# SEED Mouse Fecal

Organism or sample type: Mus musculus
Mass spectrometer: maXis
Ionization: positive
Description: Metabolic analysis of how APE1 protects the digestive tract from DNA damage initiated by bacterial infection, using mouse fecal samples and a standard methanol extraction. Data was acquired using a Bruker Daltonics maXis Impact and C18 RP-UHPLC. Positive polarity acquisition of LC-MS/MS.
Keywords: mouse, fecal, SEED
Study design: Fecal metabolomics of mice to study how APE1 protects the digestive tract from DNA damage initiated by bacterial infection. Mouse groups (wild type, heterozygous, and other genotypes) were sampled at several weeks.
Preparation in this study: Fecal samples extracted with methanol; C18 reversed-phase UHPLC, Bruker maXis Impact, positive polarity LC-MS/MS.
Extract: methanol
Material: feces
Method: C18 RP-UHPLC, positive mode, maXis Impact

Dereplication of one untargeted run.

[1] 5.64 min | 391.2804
[93.0685, 188] C7H9+;[105.0698, 240] C8H9+;[107.0835, 384] C8H11+;[119.0842, 201] C9H11+;[121.0998, 220] C9H13+;[131.0841, 181] C10H11+;[133.0995, 674] C10H13+;[143.0851, 170] C11H11+;[145.1001, 349] C11H13+;[147.1144, 464];[149.1298, 221];[157.1006, 272] C12H13+;[159.1142, 810];[161.1301, 411] C12H17+;[171.1145, 208] C13H15+;[173.1322, 191] C13H17+;[185.1294, 163];[187.1455, 179] C14H19+;[197.1322, 184] C15H17+;[199.1445, 350];[213.1632, 277] C16H21+;[215.1773, 252] C16H23+;[327.2642, 237] C23H35O+ (loss of CH2O2 + H2O);[337.2475, 320] C24H33O+ (loss of 3 H2O);[353.2439, 194];[355.2592, 999] C24H35O2+ (loss of 2 H2O);[356.2624, 208];[373.2699, 172] C24H37O3+ (loss of H2O)
Call: The ion is C24H39O4+. May be an in-source fragment.

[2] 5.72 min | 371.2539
[95.0837, 316] C7H11+;[105.0689, 274] C8H9+;[107.0844, 260] C8H11+;[109.0991, 339] C8H13+;[119.0842, 335] C9H11+;[121.0999, 328] C9H13+;[133.0986, 402];[135.1148, 474] C10H15+;[145.0993, 981] C11H13+;[147.1148, 619] C11H15+;[149.1304, 575] C11H17+;[157.0999, 220] C12H13+;[159.1140, 542];[161.1305, 597] C12H17+;[173.1315, 255] C13H17+;[175.1450, 290];[187.1458, 259] C14H19+;[199.1442, 413];[201.1606, 457];[213.1616, 295] C16H21+;[215.1776, 408] C16H23+;[225.1604, 251] C17H21+;[227.1763, 213] C17H23+;[309.2533, 999] C23H33+ (loss of CH2O3);[337.2496, 341];[339.2653, 437];[355.2588, 655];[357.2743, 384]
Call: The ion is C24H35O3+.

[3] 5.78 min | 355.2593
[95.0853, 151] C7H11+;[105.0699, 110] C8H9+;[107.0852, 149] C8H11+;[109.0996, 117] C8H13+;[119.0829, 154];[121.0996, 183] C9H13+;[123.1143, 116];[133.1009, 227] C10H13+;[135.1162, 186] C10H15+;[143.0821, 142];[145.0989, 860] C11H13+;[146.1015, 153];[147.1147, 348] C11H15+;[149.1292, 533];[150.1330, 131];[157.0981, 117];[159.1142, 219];[163.1465, 138] C12H19+;[175.1077, 121];[199.1433, 319];[201.1623, 193] C15H21+;[213.1612, 190] C16H21+;[215.1754, 127];[227.1753, 138];[247.1639, 145];[309.2535, 999] C23H33+ (loss of CH2O2);[310.2552, 176];[355.2627, 340] precursor
Call: The ion is C24H35O2+. May be an in-source fragment.

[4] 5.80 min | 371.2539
[105.0685, 151] C8H9+;[107.0840, 96] C8H11+;[119.0841, 210] C9H11+;[133.0981, 165];[145.0992, 520] C11H13+;[147.1148, 999] C11H15+;[148.1183, 101];[157.0985, 115];[159.1141, 249];[161.1298, 214];[171.1142, 102];[173.1306, 119] C13H17+;[185.1301, 117] C14H17+;[187.1454, 108] C14H19+;[197.1293, 201];[199.1449, 370];[201.1604, 142];[211.1458, 188] C16H19+;[213.1610, 242] C16H21+;[215.1761, 168];[243.1347, 110] C16H19O2+;[307.2379, 205];[309.2505, 127];[325.2487, 581] C23H33O+ (loss of CH2O2);[326.2527, 115];[335.2326, 127] C24H31O+ (loss of 2 H2O);[353.2425, 138] C24H33O2+ (loss of H2O);[371.2501, 96]
Call: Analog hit: 12-Ketolithocholic acid | CC(CCC(=O)O)C1CCC2C3CCC4CC(O)CCC4(C)C3CC(=O)C12C | [M+H-2H2O]+ | delta +15.9949 | +O. That gives C24H35O3+. Likely change: an extra oxygen (hydroxylated or oxidized form). The scaffold is a hypothesis.

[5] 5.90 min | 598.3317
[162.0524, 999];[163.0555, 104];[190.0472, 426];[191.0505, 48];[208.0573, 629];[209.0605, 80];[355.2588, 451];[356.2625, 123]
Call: Not annotated.

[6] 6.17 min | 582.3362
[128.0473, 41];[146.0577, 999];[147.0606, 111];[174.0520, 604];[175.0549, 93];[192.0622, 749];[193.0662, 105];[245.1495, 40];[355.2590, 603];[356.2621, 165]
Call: No annotation.

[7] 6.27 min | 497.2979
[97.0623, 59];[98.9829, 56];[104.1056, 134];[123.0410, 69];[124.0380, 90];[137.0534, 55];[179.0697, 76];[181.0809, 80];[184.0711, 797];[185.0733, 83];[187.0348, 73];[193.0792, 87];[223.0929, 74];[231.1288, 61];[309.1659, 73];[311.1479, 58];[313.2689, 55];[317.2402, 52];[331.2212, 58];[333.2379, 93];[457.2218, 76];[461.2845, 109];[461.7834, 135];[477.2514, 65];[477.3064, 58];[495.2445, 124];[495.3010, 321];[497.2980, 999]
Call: No confident match or formula.

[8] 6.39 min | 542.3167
[86.0955, 53] C5H12N+;[104.1056, 411] C5H14NO+;[146.9795, 202];[184.0706, 448];[337.2704, 122];[483.2432, 999] C23H41NaO7P+ (loss of C3H9N);[484.2456, 275];[485.2487, 47];[542.3156, 158] precursor
Call: Likely formula C26H50NO7P ([M+Na]+, ion C26H50NNaO7P+).

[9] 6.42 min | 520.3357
[86.0958, 57] C5H12N+;[104.1057, 253] C5H14NO+;[124.9982, 68] C2H6O4P+;[184.0711, 999] C5H15NO4P+;[185.0743, 58];[520.3353, 143] precursor
Call: [M+H]+ of LPC 18:2, C26H50NO7P (rule-based lipid annotation).

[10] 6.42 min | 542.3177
[86.0958, 56] C5H12N+;[104.1057, 459] C5H14NO+;[146.9793, 225];[184.0712, 599];[337.2697, 114];[483.2440, 999] C23H41NaO7P+ (loss of C3H9N);[484.2477, 300];[485.2475, 43];[542.3169, 142] precursor
Call: Likely formula C26H50NO7P ([M+Na]+, ion C26H50NNaO7P+).

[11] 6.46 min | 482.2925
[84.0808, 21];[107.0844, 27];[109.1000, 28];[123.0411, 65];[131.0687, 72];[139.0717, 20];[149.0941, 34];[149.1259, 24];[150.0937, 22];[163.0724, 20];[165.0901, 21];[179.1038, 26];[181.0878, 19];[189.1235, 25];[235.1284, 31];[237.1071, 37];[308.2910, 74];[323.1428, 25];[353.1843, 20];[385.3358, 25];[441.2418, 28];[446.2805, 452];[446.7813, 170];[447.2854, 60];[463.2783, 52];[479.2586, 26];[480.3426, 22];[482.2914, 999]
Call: Unknown.

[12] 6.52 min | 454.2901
[98.9842, 43] H4O4P+;[135.1159, 47] C10H15+;[155.0080, 97] C3H8O5P+;[185.1306, 47] C14H17+;[282.2765, 197] C18H36NO+;[313.2711, 999] C19H37O3+;[314.2750, 241]
Call: Lipid: LPE 16:0 (C21H44NO7P, [M+H]+).

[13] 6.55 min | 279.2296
[67.0540, 354] C5H7+;[79.0537, 201] C6H7+;[81.0694, 773] C6H9+;[91.0516, 56];[93.0691, 210] C7H9+;[95.0845, 999] C7H11+;[105.0701, 59] C8H9+;[107.0835, 182] C8H11+;[109.1003, 202] C8H13+;[117.0695, 44] C9H9+;[119.0845, 85] C9H11+;[121.1002, 112] C9H13+;[123.1152, 106] C9H15+;[131.0836, 121] C10H11+;[135.0792, 43] C9H11O+;[135.1156, 151] C10H15+;[137.1291, 81];[145.0998, 86] C11H13+;[147.1147, 48] C11H15+;[149.0941, 64] C10H13O+;[149.1308, 95] C11H17+;[159.1153, 47];[163.1446, 56];[173.1304, 96];[279.2319, 41] precursor
Call: The ion is C18H31O2+.

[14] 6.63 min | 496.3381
[86.0959, 56] C5H12N+;[104.1063, 263] C5H14NO+;[124.9990, 74] C2H6O4P+;[184.0721, 999] C5H15NO4P+;[185.0755, 62];[313.2721, 41] C19H37O3+;[496.3372, 126] precursor
Call: [M+H]+ of LPC 16:0, C24H50NO7P (rule-based lipid annotation).

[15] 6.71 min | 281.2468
[67.0556, 208];[69.0699, 257] C5H9+;[79.0543, 268] C6H7+;[81.0698, 803] C6H9+;[83.0855, 364] C6H11+;[91.0542, 348] C7H7+;[93.0698, 422] C7H9+;[95.0851, 999] C7H11+;[97.0642, 160] C6H9O+;[97.1012, 306] C7H13+;[105.0693, 456] C8H9+;[107.0850, 363] C8H11+;[109.1006, 543] C8H13+;[111.0804, 163] C7H11O+;[119.0848, 410] C9H11+;[121.1009, 422] C9H13+;[123.1161, 255] C9H15+;[133.1005, 583] C10H13+;[135.1149, 349] C10H15+;[136.1199, 129];[147.1156, 377] C11H15+;[149.1310, 146] C11H17+;[151.1110, 102] C10H15O+;[161.1303, 180];[163.1474, 172] C12H19+;[175.1467, 147];[189.1632, 96];[245.2236, 128] C18H29+ (loss of 2 H2O)
Call: The ion is C18H33O2+.

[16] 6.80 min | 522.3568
[86.0969, 60] C5H12N+;[104.1068, 258] C5H14NO+;[124.9995, 72] C2H6O4P+;[184.0730, 999];[185.0762, 66];[339.2902, 41];[504.3463, 47];[522.3562, 149] precursor
Call: The ion is C26H53NO7P+.

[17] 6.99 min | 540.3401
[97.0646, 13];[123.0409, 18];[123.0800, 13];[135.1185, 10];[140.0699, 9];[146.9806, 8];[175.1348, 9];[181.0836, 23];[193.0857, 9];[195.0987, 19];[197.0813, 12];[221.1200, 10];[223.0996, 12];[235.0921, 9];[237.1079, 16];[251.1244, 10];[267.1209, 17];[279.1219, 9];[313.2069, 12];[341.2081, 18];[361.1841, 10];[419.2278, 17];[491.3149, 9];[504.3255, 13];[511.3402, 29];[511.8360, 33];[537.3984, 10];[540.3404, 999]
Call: No confident match or formula.

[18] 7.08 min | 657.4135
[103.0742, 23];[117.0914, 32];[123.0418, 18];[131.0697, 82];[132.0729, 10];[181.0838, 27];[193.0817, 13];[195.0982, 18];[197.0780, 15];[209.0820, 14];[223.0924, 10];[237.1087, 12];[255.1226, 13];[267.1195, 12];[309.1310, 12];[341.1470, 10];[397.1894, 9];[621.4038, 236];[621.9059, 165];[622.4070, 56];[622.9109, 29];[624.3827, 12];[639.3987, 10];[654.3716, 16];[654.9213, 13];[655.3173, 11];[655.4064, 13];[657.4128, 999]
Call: Not annotated.

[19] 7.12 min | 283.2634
[69.0706, 401] C5H9+;[79.0558, 230];[81.0697, 539] C6H9+;[83.0494, 197] C5H7O+;[83.0853, 723] C6H11+;[85.1006, 134] C6H13+;[91.0551, 134];[93.0700, 798] C7H9+;[95.0856, 824] C7H11+;[97.0653, 317] C6H9O+;[97.1007, 719] C7H13+;[107.0850, 899] C8H11+;[109.1014, 299] C8H13+;[111.0797, 258] C7H11O+;[121.1008, 999] C9H13+;[123.0799, 153] C8H11O+;[123.1173, 147] C9H15+;[125.0948, 275] C8H13O+;[135.1166, 917] C10H15+;[137.1322, 108] C10H17+;[139.1102, 305] C9H15O+;[149.1317, 587] C11H17+;[153.1269, 204] C10H17O+;[163.1473, 576];[177.1633, 216];[191.1777, 270];[205.1933, 115] C15H25+ (loss of C3H10O2);[247.2402, 247] C18H31+ (loss of 2 H2O)
Call: The ion is C18H35O2+.

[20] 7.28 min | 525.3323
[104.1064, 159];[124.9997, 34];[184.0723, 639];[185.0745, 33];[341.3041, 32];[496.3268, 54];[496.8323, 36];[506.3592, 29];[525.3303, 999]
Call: No annotation.

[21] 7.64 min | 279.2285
[67.0540, 486] C5H7+;[69.0705, 54] C5H9+;[79.0520, 140];[81.0694, 842] C6H9+;[91.0524, 107] C7H7+;[93.0675, 273];[95.0480, 55] C6H7O+;[95.0844, 999] C7H11+;[96.0868, 88];[97.0963, 55];[105.0690, 135] C8H9+;[107.0844, 145] C8H11+;[109.0991, 471] C8H13+;[110.1046, 49];[119.0833, 87] C9H11+;[121.0986, 64];[122.1014, 61];[123.0775, 59];[123.1141, 183];[131.0843, 73] C10H11+;[133.0997, 62] C10H13+;[135.1141, 102];[137.1311, 46] C10H17+;[145.0990, 72] C11H13+;[147.1150, 50] C11H15+;[221.1142, 49];[223.0927, 59];[279.2283, 52] precursor
Call: The ion is C18H31O2+.
